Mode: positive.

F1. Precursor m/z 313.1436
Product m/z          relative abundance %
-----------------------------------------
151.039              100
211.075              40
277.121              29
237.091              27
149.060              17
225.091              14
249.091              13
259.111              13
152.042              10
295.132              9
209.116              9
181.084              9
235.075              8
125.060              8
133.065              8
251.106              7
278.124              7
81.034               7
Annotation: The ion is C19H21O4+. Estimated probability 0.98. Elutes at 2.4 min.

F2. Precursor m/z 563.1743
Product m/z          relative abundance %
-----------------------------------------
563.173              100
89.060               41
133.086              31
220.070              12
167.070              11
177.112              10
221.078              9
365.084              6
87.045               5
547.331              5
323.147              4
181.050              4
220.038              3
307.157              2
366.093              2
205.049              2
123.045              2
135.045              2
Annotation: Likely formula C25H32O13 ([M+Na]+, ion C25H32NaO13+). Class: Tannins. Estimated probability 0.98. Elutes at 2.5 min.

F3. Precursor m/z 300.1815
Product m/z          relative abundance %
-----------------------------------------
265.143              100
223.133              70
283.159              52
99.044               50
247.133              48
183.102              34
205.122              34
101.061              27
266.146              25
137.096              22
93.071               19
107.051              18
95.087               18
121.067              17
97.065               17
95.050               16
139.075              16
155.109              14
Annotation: Fragment formulas: 265.143 C15H21O4+, 247.133 C15H19O3+, 223.133 C13H19O3+, 99.044 C5H7O2+. Likely formula C15H22O5 ([M+NH4]+, ion C15H26NO5+). Estimated probability 0.98. Elutes at 3.1 min.

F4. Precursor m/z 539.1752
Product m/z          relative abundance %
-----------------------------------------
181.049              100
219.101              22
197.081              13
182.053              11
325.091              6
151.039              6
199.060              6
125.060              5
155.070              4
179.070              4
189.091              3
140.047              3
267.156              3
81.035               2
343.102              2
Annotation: Peaks explained: 325.091 C15H17O8+, 219.101 C13H15O3+, 199.060 C9H11O5+, 197.081 C10H13O4+, 181.049 C9H9O4+, 151.039 C8H7O3+. Likely formula C25H30O13 ([M+H]+, ion C25H31O13+). Class: Tannins. Estimated probability 0.99. Elutes at 2.6 min.
Candidates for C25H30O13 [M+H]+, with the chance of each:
  9% COc1cc(C(=O)CCO)ccc1OC1OC(COC(=O)c2cc(OC)c(O)c(OC)c2)C(O)C(O)C1O (in silico)
  3% COc1cc(C(=O)CCOC2OC(COC(=O)c3cc(OC)c(O)c(OC)c3)C(O)C(O)C2O)ccc1O (in silico)
  88% none of these

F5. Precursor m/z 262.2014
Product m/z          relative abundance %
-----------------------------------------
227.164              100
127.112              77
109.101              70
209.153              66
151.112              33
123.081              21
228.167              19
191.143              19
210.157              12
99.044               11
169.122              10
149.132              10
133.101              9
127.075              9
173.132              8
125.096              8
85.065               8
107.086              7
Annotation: Main product ions: 227.164 C13H23O3+, 127.112 C8H15O+. Likely formula C13H24O4 ([M+NH4]+, ion C13H28NO4+). Estimated probability 0.99. Elutes at 2.5 min.
Candidates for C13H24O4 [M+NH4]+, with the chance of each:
  11% CC(=O)CCC(O)C1(C)CCC(C(C)(C)O)O1
  89% none of these

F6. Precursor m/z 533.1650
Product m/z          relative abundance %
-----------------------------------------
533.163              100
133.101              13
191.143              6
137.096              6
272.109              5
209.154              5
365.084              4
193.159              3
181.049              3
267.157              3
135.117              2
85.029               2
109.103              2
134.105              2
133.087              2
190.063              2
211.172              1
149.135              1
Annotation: Fragment formulas: 209.154 C13H21O2+, 191.143 C13H19O+, 137.096 C9H13O+, 133.101 C10H13+. Likely formula C24H30O12 ([M+Na]+, ion C24H30NaO12+). Class: Tannins. Estimated probability 0.96. Elutes at 2.6 min.

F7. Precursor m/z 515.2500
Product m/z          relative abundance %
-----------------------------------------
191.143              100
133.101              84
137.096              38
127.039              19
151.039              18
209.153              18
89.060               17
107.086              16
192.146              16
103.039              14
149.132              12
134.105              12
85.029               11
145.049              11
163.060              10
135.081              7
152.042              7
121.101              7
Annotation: Fragments: 191.143 C13H19O+, 137.096 C9H13O+, 133.101 C10H13+. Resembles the [M+H]+ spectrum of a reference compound (CC1=C(C=CC(C)OC2OC(CO)C(O)C(O)C2OC2OCC(O)(CO)C2O)C(C)(C)CC(=O)C1, m/z 503.2487); the precursor differs by +C. That gives C25H38O11 ([M+H]+). The link is tentative. Elutes at 3.0 min.

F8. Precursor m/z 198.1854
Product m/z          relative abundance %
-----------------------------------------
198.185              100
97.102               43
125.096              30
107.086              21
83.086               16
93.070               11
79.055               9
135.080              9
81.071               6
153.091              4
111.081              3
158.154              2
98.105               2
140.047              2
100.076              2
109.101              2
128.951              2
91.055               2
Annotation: Peaks explained: 107.086 C8H11+, 97.102 C7H13+. The ion is C12H24NO+. Estimated probability 0.99. Elutes at 4.0 min.

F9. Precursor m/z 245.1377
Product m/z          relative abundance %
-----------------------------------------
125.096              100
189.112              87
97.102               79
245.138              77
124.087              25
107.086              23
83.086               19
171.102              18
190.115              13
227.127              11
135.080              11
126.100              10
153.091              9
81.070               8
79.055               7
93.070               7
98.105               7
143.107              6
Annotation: Fragments: 189.112 C9H17O4+, 107.086 C8H11+, 97.102 C7H13+, 83.086 C6H11+. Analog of Diethyl 2-methyl-3-oxosuccinate (CCOC(=O)C(=O)C(C)C(=O)OCC); mass difference +42.0470, +C3H6. That gives C12H20O5 ([M+H]+). The link is tentative. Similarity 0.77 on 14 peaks. Elutes at 4.0 min.

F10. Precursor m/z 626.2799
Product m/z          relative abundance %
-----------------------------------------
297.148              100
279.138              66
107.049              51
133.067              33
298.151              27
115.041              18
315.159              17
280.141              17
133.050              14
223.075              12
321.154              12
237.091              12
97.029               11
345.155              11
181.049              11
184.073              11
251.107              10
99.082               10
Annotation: Fragment formulas: 297.148 C19H21O3+, 279.138 C19H19O2+, 107.049 C7H7O+. Likely formula C30H40O13 ([M+NH4]+, ion C30H44NO13+). Class: Lignan glycosides. Estimated probability 0.98. Elutes at 2.9 min.

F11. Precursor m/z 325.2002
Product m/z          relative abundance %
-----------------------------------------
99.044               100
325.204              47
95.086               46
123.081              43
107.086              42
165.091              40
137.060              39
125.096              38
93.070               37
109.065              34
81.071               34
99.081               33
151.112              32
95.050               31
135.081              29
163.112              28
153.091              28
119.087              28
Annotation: Assigned ions: 99.044 C5H7O2+, 95.086 C7H11+. Likely formula C18H28O5 ([M+H]+, ion C18H29O5+). Estimated probability 0.87. Elutes at 3.9 min.
Candidates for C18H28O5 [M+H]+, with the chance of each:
  9% Hymeglusin, CC(=CC(=O)O)C=C(C)CC(C)CCCCC1OC(=O)C1CO
  5% CC12CC3OCCCC3OC1CC1OC3CCCOC3CC1O2
  86% none of these

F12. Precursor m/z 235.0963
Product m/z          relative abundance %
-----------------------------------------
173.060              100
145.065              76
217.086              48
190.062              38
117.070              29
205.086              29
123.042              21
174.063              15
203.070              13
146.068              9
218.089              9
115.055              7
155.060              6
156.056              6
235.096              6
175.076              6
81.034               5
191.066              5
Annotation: Fragment formulas: 217.086 C13H13O3+, 173.060 C11H9O2+, 145.065 C10H9O+. The ion is C13H15O4+. Estimated probability 1.00. Elutes at 2.7 min.

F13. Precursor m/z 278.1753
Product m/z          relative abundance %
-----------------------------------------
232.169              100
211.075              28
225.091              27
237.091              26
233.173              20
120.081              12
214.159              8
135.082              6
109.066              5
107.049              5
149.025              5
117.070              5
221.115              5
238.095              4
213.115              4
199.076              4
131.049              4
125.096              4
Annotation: Peaks explained: 232.169 C15H22NO+, 214.159 C15H20N+, 131.049 C9H7O+, 120.081 C8H10N+, 117.070 C9H9+, 107.049 C7H7O+. Likely formula C16H23NO3 ([M+H]+, ion C16H24NO3+). Class: Carboxylic acids and derivatives. Estimated probability 0.98. Elutes at 3.1 min.

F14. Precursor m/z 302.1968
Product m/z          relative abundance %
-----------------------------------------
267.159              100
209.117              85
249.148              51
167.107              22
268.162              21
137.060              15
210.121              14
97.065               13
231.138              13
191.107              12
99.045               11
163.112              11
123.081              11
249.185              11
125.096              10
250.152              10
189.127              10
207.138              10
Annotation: Main product ions: 267.159 C15H23O4+, 209.117 C12H17O3+. Likely formula C15H24O5 ([M+NH4]+, ion C15H28NO5+). Estimated probability 0.97. Elutes at 2.8 min.

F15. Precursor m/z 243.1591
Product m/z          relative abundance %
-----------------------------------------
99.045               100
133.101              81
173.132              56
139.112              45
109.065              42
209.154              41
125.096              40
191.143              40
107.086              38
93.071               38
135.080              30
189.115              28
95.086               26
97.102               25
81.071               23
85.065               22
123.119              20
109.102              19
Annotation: Fragments: 139.112 C9H15O+, 133.101 C10H13+, 99.045 C5H7O2+. Likely formula C13H22O4 ([M+H]+, ion C13H23O4+). Estimated probability 0.92. Elutes at 3.3 min.

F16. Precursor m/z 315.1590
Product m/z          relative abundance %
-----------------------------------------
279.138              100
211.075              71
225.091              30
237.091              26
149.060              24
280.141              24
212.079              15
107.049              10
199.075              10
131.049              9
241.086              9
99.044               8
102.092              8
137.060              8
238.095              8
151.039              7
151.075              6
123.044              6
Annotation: Assigned ions: 279.138 C19H19O2+, 237.091 C16H13O2+, 225.091 C15H13O2+, 211.075 C14H11O2+. The ion is C19H23O4+. Estimated probability 1.00. Elutes at 2.4 min.

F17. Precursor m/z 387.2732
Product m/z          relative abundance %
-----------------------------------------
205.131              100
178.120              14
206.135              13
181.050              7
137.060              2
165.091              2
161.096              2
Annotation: Peaks explained: 205.131 C10H18N2NaO+, 178.120 C9H17NNaO+. The ion is C20H36N4NaO2+. Estimated probability 0.98. Elutes at 3.0 min.

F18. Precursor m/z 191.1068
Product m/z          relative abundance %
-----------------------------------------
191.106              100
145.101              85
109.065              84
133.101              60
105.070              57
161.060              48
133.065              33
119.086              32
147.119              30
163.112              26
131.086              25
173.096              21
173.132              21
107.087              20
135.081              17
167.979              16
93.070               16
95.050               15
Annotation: Assigned ions: 145.101 C11H13+, 109.065 C7H9O+. The ion is C12H15O2+. Estimated probability 1.00. Elutes at 3.1 min.

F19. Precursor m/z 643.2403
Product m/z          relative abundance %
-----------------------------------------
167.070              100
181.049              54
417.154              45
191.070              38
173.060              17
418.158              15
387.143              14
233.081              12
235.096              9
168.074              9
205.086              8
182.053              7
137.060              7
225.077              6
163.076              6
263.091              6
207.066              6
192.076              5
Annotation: Fragment formulas: 181.049 C9H9O4+, 167.070 C9H11O3+. Likely formula C33H38O13 ([M+H]+, ion C33H39O13+). Class: Furanoid lignans. Estimated probability 0.90. Elutes at 3.7 min.

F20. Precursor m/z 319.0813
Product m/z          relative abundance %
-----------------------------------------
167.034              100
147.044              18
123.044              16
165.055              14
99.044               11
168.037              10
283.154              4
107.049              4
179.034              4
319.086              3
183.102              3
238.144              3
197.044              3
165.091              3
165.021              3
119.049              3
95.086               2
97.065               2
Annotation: Fragment formulas: 167.034 C8H7O4+, 165.055 C9H9O3+, 147.044 C9H7O2+, 123.044 C7H7O2+, 99.044 C5H7O2+. Likely formula C16H14O7 ([M+H]+, ion C16H15O7+). Class: Flavonoids. Estimated probability 0.99. Elutes at 2.8 min.
Candidates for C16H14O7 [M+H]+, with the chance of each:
  9% O=Cc1c(O)cc(O)c2c1OC(c1ccc(O)c(O)c1)C(O)C2
  8% O=Cc1c(O)cc2c(c1O)CC(O)C(c1ccc(O)c(O)c1)O2
  83% none of these

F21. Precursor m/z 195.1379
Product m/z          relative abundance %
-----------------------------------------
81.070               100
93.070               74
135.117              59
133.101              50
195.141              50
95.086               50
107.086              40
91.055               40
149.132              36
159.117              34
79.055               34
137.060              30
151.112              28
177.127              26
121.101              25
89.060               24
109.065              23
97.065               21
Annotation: Fragments: 93.070 C7H9+, 81.070 C6H9+. The ion is C12H19O2+. Estimated probability 1.00. Elutes at 3.8 min.

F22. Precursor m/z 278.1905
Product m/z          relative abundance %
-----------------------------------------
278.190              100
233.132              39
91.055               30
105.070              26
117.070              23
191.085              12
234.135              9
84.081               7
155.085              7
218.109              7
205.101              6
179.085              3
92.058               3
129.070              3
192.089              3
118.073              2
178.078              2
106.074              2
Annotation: The ion is C20H24N+. Class: Dibenzocycloheptenes. Estimated probability 1.00. Elutes at 3.9 min.

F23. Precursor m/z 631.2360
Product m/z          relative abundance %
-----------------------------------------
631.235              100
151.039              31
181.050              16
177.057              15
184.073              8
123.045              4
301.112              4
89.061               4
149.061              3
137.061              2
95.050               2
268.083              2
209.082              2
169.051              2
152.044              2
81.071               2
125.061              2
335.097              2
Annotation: Likely formula C30H40O13 ([M+Na]+, ion C30H40NaO13+). This ion alone may not settle the call. Estimated probability 0.93. Elutes at 2.9 min.

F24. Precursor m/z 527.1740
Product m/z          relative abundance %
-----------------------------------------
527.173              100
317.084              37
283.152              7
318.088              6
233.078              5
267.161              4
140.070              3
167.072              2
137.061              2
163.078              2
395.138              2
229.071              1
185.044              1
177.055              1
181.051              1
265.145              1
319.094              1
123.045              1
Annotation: Fragments: 317.084 C11H18NaO9+, 283.152 C13H24NaO5+, 233.078 C11H14NaO4+. Likely formula C22H32O13 ([M+Na]+, ion C22H32NaO13+). Estimated probability 0.97. Elutes at 2.2 min.
Candidates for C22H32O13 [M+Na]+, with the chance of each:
  17% COc1cc(C=CCO)cc(OC)c1OC1OC(COC2OCC(O)(CO)C2O)C(O)C(O)C1O
  83% none of these

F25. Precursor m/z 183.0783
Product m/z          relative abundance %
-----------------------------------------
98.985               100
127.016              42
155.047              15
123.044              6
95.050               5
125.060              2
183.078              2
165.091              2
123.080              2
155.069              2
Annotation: Fragment formulas: 127.016 C2H8O4P+, 98.985 H4O4P+. Best structure, with high confidence: Triethyl phosphate, CCOP(=O)(OCC)OCC (C6H15O4P, [M+H]+). Class: Organic phosphoric acids and derivatives. Estimated probability 0.97. Elutes at 2.8 min.
Candidates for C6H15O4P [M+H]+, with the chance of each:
  97% Triethyl phosphate, CCOP(=O)(OCC)OCC
  3% none of these

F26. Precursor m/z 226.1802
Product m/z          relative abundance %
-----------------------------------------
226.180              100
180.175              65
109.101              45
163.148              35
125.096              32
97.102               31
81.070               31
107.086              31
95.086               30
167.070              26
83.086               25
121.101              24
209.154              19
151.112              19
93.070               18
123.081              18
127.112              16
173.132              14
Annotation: Fragments: 180.175 C12H22N+, 109.101 C8H13+. The ion is C13H24NO2+. Estimated probability 0.99. Elutes at 3.8 min.

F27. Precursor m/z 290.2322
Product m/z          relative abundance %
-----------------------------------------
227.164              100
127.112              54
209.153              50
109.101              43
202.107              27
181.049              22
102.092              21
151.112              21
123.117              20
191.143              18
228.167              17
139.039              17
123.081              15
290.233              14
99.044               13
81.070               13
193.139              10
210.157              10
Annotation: Peaks explained: 227.164 C13H23O3+, 127.112 C8H15O+. The ion is C15H32NO4+. Estimated probability 0.96. Elutes at 2.5 min.

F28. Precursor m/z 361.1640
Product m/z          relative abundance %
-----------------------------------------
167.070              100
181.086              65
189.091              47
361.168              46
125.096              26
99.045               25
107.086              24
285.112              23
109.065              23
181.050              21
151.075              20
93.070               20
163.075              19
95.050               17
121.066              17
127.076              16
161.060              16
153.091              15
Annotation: Fragment formulas: 189.091 C12H13O2+, 181.086 C10H13O3+, 167.070 C9H11O3+. The ion is C20H25O6+. Estimated probability 1.00. Elutes at 3.0 min.

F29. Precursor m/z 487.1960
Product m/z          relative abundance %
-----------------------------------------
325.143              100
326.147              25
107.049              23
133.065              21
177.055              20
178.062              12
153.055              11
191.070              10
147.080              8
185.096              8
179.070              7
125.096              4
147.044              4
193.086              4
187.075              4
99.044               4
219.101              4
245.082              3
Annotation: The ion is best explained as C26H31O9+. Elutes at 3.7 min.

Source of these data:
Species: Homo sapiens
Acquired on: Q Exactive
Preparation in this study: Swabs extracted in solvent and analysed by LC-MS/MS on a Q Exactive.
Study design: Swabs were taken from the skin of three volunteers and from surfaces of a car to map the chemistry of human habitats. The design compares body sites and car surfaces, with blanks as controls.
Material: skin swab
Area: left
Study: MS Group 3 through 3
Repository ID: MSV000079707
